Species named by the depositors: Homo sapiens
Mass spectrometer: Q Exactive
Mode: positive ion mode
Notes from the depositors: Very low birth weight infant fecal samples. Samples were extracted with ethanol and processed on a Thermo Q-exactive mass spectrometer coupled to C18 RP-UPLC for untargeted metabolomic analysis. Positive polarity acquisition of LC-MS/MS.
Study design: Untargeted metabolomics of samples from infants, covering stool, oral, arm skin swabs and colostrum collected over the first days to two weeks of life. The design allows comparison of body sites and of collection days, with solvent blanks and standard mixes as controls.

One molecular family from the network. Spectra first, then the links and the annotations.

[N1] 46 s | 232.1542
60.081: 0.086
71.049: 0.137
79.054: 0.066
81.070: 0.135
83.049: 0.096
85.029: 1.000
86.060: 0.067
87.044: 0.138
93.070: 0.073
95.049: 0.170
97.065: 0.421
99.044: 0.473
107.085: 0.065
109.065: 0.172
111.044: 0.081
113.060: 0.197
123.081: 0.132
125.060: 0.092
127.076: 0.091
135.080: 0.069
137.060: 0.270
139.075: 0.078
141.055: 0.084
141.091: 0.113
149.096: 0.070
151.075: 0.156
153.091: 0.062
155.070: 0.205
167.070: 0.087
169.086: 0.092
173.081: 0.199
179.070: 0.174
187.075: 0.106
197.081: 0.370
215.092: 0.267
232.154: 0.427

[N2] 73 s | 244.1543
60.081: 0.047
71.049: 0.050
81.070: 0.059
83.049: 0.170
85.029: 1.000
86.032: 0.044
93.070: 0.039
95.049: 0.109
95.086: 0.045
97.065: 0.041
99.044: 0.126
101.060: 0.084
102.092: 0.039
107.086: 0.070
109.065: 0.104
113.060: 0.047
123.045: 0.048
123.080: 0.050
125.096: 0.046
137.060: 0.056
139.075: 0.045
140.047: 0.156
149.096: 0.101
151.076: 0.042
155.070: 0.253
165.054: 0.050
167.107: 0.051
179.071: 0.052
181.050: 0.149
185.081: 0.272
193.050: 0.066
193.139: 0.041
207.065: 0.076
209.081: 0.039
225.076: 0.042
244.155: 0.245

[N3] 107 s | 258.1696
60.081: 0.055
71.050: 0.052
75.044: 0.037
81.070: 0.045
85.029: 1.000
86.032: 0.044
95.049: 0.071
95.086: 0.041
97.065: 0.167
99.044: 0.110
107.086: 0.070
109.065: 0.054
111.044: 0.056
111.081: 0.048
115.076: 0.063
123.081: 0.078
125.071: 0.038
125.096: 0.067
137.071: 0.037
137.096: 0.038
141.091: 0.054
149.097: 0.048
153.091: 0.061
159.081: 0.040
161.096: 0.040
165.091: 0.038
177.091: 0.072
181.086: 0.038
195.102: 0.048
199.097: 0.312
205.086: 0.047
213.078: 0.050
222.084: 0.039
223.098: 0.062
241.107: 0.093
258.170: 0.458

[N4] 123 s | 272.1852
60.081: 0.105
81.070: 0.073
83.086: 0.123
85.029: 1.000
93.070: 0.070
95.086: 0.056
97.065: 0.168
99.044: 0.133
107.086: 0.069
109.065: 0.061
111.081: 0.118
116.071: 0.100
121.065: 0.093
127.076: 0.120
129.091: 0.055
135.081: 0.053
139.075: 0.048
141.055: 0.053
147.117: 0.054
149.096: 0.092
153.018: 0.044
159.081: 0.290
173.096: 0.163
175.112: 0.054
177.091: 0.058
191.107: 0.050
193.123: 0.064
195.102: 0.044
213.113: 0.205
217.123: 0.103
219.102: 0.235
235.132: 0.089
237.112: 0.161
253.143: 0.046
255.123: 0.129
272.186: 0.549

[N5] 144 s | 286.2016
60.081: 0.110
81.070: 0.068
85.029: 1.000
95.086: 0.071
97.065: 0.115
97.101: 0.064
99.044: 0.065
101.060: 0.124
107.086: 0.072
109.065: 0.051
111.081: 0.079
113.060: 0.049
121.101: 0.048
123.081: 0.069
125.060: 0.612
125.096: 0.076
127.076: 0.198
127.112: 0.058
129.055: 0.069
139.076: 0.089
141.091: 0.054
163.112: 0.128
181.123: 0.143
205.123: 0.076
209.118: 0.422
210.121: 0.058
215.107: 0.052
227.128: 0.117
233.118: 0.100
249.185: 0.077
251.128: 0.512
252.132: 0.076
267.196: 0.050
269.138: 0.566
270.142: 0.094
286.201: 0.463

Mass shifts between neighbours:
N3 = N2 +CH2 (14.015)
N2 = N1 +C (12.000)
N4 = N3 +CH2 (14.016)
N5 = N1 +C4H6 (54.047)

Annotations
N2: Level 3: CAR 5:1 | C12H21NO4 | [M+H]+.
N3: [M+H]+ of CAR 6:1, C13H23NO4 (rule-based lipid annotation).
N1: Level 3: CAR 4:0 | C11H21NO4 | [M+H]+. Branching and the place of the chain on the backbone are not determined.
N4: Level 3: CAR 7:1 | C14H25NO4 | [M+H]+.
N5: CAR 8:1, C15H27NO4, [M+H]+; acylcarnitine by its class-specific fragments.
